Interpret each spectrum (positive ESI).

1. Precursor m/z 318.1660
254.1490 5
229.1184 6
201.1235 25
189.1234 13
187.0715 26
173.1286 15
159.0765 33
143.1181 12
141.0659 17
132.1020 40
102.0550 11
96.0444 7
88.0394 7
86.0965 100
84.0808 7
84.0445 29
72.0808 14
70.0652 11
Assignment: C13H24N3O6+; most likely C13H23N3O6 as [M+H]+. No structure assigned. Class: Carboxylic acids and derivatives. It comes off at 90 s.
Ranked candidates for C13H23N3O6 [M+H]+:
- Glu-Gly-Leu, CC(C)CC(NC(=O)CNC(=O)C(N)CCC(=O)O)C(=O)O 0.16
- Glu-Gly-Ile, CCC(C)C(NC(=O)CNC(=O)C(N)CCC(=O)O)C(=O)O 0.08
- other 0.76
Assigned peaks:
- 70.0652: C4H8N+
- 72.0808: C4H10N+
- 84.0445: C4H6NO+
- 84.0808: C5H10N+
- 86.0965: C5H12N+
- 88.0394: C3H6NO2+
- 96.0444: C5H6NO+
- 102.0550: C4H8NO2+
- 132.1020: C6H14NO2+
- 141.0659: C6H9N2O2+
- 143.1181: C7H15N2O+
- 159.0765: C6H11N2O3+
- 173.1286: C8H17N2O2+
- 187.0715: C7H11N2O4+
- 189.1234: C8H17N2O3+
- 201.1235: C9H17N2O3+
- 229.1184: C10H17N2O4+ loss of C3H7NO2

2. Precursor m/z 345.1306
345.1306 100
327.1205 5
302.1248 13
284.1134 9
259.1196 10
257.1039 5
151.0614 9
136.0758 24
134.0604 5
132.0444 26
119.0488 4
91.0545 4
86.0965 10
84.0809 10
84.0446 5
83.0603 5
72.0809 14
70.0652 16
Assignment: Composition C15H17N6O4+; not identified further. May be an in-source fragment. It comes off at 94 s.
Assigned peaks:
- 70.0652: C4H8N+
- 72.0809: C4H10N+
- 83.0603: C4H7N2+
- 84.0446: C4H6NO+
- 84.0809: C5H10N+
- 86.0965: C5H12N+
- 91.0545: C7H7+
- 119.0488: C8H7O+
- 132.0444: C8H6NO+
- 134.0604: C8H8NO+
- 136.0758: C8H10NO+
- 151.0614: C6H7N4O+
- 257.1039: C13H13N4O2+ loss of C2H4N2O2
- 259.1196: C13H15N4O2+ loss of C2H2N2O2
- 284.1134: C14H14N5O2+ loss of CH3NO2
- 302.1248: C14H16N5O3+ loss of HNCO
- 327.1205: C15H15N6O3+ loss of H2O
- 345.1306: C15H17N6O4+ (precursor)

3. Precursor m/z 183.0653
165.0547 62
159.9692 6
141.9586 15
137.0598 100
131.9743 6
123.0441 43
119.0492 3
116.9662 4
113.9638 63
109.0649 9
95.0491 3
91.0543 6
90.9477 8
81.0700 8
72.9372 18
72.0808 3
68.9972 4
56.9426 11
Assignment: C9H11O4+; most likely C9H10O4 as [M+H]+. No structure assigned. It comes off at 91 s.
Ranked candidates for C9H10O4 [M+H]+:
- 3,5-Dihydroxyphenylpropionoic acid, O=C(O)CCc1cc(O)cc(O)c1 0.49
- Dictyofuran A, Cc1cc2c(o1)CC(O)C(O)C2=O 0.04
- other 0.47
Assigned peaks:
- 81.0700: C6H9+
- 91.0543: C7H7+ loss of C2H4O4
- 109.0649: C7H9O+ loss of C2H2O3
- 123.0441: C7H7O2+ loss of C2H4O2
- 137.0598: C8H9O2+ loss of CH2O2
- 165.0547: C9H9O3+ loss of H2O

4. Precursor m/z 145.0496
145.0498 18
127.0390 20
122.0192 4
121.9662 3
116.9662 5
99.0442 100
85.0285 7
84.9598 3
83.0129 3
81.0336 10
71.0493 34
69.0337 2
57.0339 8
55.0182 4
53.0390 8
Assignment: Composition C6H9O4+; not identified further. It comes off at 95 s.
Assigned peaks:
- 53.0390: C4H5+ loss of C2H4O4
- 57.0339: C3H5O+ loss of C3H4O3
- 71.0493: C4H7O+ loss of C2H2O3
- 81.0336: C5H5O+ loss of CH2O2 + H2O
- 85.0285: C4H5O2+ loss of C2H4O2
- 99.0442: C5H7O2+ loss of CH2O2
- 127.0390: C6H7O3+ loss of H2O
- 145.0498: C6H9O4+ (precursor)

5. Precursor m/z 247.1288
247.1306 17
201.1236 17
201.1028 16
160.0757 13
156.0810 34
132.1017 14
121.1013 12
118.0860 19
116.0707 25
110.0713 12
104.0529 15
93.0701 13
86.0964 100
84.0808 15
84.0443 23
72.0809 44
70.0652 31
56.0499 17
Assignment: C10H19N2O5+; most likely C10H18N2O5 as [M+H]+. No structure assigned. Class: Carboxylic acids and derivatives. It comes off at 96 s.
Ranked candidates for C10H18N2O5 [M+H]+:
- Asp-Ile, CCC(C)C(NC(=O)C(N)CC(=O)O)C(=O)O 0.08
- gamma-glutamylvaline, CC(C)C(NC(=O)CCC(N)C(=O)O)C(=O)O 0.04
- aspartylleucine, CC(C)CC(NC(=O)C(N)CC(=O)O)C(=O)O 0.03
- other 0.85
Assigned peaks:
- 56.0499: C3H6N+
- 70.0652: C4H8N+
- 72.0809: C4H10N+
- 84.0443: C4H6NO+
- 84.0808: C5H10N+
- 86.0964: C5H12N+
- 93.0701: C7H9+
- 116.0707: C5H10NO2+
- 118.0860: C5H12NO2+
- 121.1013: C9H13+
- 132.1017: C6H14NO2+
- 201.1236: C9H17N2O3+ loss of CH2O2
- 247.1306: C10H19N2O5+ (precursor)

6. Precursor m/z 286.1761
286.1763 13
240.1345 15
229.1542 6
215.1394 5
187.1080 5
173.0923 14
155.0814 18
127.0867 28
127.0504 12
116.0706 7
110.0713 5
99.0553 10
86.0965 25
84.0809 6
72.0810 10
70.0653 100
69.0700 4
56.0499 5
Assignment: C13H24N3O4+; most likely C13H23N3O4 as [M+H]+. No structure assigned. It comes off at 90 s.
Ranked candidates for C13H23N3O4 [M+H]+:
- Gly-Pro-Ile, CCC(C)C(NC(=O)C1CCCN1C(=O)CN)C(=O)O 0.15
- Gly-Pro-Leu, CC(C)CC(NC(=O)C1CCCN1C(=O)CN)C(=O)O 0.10
- other 0.75
Assigned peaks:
- 56.0499: C3H6N+
- 69.0700: C5H9+
- 70.0653: C4H8N+
- 72.0810: C4H10N+
- 84.0809: C5H10N+
- 86.0965: C5H12N+
- 99.0553: C4H7N2O+
- 110.0713: C5H8N3+
- 116.0706: C5H10NO2+
- 127.0504: C5H7N2O2+
- 127.0867: C6H11N2O+
- 155.0814: C7H11N2O2+
- 173.0923: C7H13N2O3+
- 187.1080: C8H15N2O3+ loss of C5H9NO
- 215.1394: C10H19N2O3+ loss of C3H5NO
- 229.1542: C11H21N2O3+ loss of C2H3NO
- 240.1345: C11H18N3O3+ loss of C2H6O
- 286.1763: C13H24N3O4+ (precursor)

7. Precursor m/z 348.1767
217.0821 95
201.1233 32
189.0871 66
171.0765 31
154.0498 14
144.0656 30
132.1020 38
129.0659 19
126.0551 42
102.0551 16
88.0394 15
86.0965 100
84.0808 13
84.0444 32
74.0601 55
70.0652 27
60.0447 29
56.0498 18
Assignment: C14H26N3O7+; most likely C14H25N3O7 as [M+H]+. No structure assigned. It comes off at 93 s.
Assigned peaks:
- 56.0498: C3H6N+
- 60.0447: C2H6NO+
- 70.0652: C4H8N+
- 74.0601: C3H8NO+
- 84.0444: C4H6NO+
- 84.0808: C5H10N+
- 86.0965: C5H12N+
- 88.0394: C3H6NO2+
- 102.0551: C4H8NO2+
- 126.0551: C6H8NO2+
- 129.0659: C5H9N2O2+
- 132.1020: C6H14NO2+
- 144.0656: C6H10NO3+
- 154.0498: C7H8NO3+
- 171.0765: C7H11N2O3+
- 189.0871: C7H13N2O4+
- 201.1233: C9H17N2O3+
- 217.0821: C8H13N2O5+

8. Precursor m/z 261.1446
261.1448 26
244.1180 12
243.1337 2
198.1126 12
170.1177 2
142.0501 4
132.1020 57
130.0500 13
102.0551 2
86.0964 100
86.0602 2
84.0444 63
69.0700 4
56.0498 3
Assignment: Level 2: gamma-Glutamylleucine | C11H20N2O5 | [M+H]+ | N(=C(O)CCC(N)C(=O)O)C(CC(C)C)C(=O)O No standard was run, so an isomer is possible. Class: Carboxylic acids and derivatives. It comes off at 90 s.
Assigned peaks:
- 56.0498: C3H6N+
- 84.0444: C4H6NO+
- 86.0602: C4H8NO+
- 86.0964: C5H12N+
- 102.0551: C4H8NO2+
- 130.0500: C5H8NO3+
- 132.1020: C6H14NO2+
- 142.0501: C6H8NO3+
- 170.1177: C9H16NO2+ loss of C2H5NO3
- 198.1126: C10H16NO3+ loss of CH5NO2
- 243.1337: C11H19N2O4+ loss of H2O
- 244.1180: C11H18NO5+ loss of NH3
- 261.1448: C11H21N2O5+ (precursor)

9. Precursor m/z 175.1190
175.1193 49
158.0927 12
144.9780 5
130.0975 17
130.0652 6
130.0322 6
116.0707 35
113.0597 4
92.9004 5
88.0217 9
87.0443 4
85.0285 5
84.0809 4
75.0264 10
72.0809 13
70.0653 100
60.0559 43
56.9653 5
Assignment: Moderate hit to Arginine, N=C(N)NCCCC(N)C(=O)O; C6H14N4O2 as [M+H]+. The formula is firmer than the structure. (Carboxylic acids and derivatives). It comes off at 91 s.
Assigned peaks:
- 70.0653: C4H8N+
- 72.0809: C4H10N+
- 116.0707: C5H10NO2+ loss of CH5N3
- 130.0975: C5H12N3O+ loss of CH3NO
- 158.0927: C6H12N3O2+ loss of NH3
- 175.1193: C6H15N4O2+ (precursor)

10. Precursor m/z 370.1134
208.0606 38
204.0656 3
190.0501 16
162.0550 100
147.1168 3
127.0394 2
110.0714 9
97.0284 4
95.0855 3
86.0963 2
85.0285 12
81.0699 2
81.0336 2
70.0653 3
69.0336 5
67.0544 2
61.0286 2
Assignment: Composition C16H20NO9+; not identified further. It comes off at 95 s.
Assigned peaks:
- 69.0336: C4H5O+
- 85.0285: C4H5O2+
- 162.0550: C9H8NO2+
- 190.0501: C10H8NO3+
- 208.0606: C10H10NO4+

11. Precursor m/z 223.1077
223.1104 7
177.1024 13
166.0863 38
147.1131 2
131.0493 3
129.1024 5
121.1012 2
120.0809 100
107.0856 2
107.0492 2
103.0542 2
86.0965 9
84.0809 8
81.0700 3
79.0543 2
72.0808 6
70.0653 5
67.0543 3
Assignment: Level 3: C11H14N2O3 | [M+H]+ | Glycyl-L-phenylalanine or isomer | NCC(=O)NC(Cc1ccccc1)C(=O)O. Class: Carboxylic acids and derivatives. It comes off at 93 s.
Assigned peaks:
- 70.0653: C4H8N+
- 72.0808: C4H10N+
- 79.0543: C6H7+
- 84.0809: C5H10N+
- 86.0965: C5H12N+
- 103.0542: C8H7+
- 107.0492: C7H7O+
- 120.0809: C8H10N+
- 131.0493: C9H7O+ loss of C2H8N2O2
- 166.0863: C9H12NO2+ loss of C2H3NO
- 177.1024: C10H13N2O+ loss of CH2O2
- 223.1104: C11H15N2O3+ (precursor)

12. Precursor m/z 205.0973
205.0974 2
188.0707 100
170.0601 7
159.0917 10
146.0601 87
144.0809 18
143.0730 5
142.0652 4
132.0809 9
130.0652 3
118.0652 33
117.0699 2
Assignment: [M+H]+ of Tryptophan (C11H12N2O2); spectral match. NC(Cc1c[nH]c2ccccc12)C(=O)O The spectrum does not separate it from O=C(O)CNCc1c[nH]c2ccccc12. (Indoles and derivatives). It comes off at 93 s.
Assigned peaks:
- 117.0699: C9H9+ loss of C2H4N2O2
- 118.0652: C8H8N+ loss of C3H5NO2
- 130.0652: C9H8N+ loss of C2H5NO2
- 132.0809: C9H10N+ loss of C2H3NO2
- 142.0652: C10H8N+ loss of CH5NO2
- 144.0809: C10H10N+ loss of CH3NO2
- 146.0601: C9H8NO+ loss of C2H5NO
- 159.0917: C10H11N2+ loss of CH2O2
- 170.0601: C11H8NO+ loss of H2O + NH3
- 188.0707: C11H10NO2+ loss of NH3
- 205.0974: C11H13N2O2+ (precursor)

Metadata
Organism or sample type: Mus musculus
MS platform: Q Exactive
Study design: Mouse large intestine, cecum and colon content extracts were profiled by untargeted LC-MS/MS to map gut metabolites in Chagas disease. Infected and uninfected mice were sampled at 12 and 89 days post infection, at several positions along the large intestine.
Sample metadata: treatment: uninfected control; time: 89 days post infection; method: reverse phase C8, positive ESI, Q Exactive Plus, ddMS2; material: colon contents
Project: Mice GIMap Large-Intestine Positive
Repository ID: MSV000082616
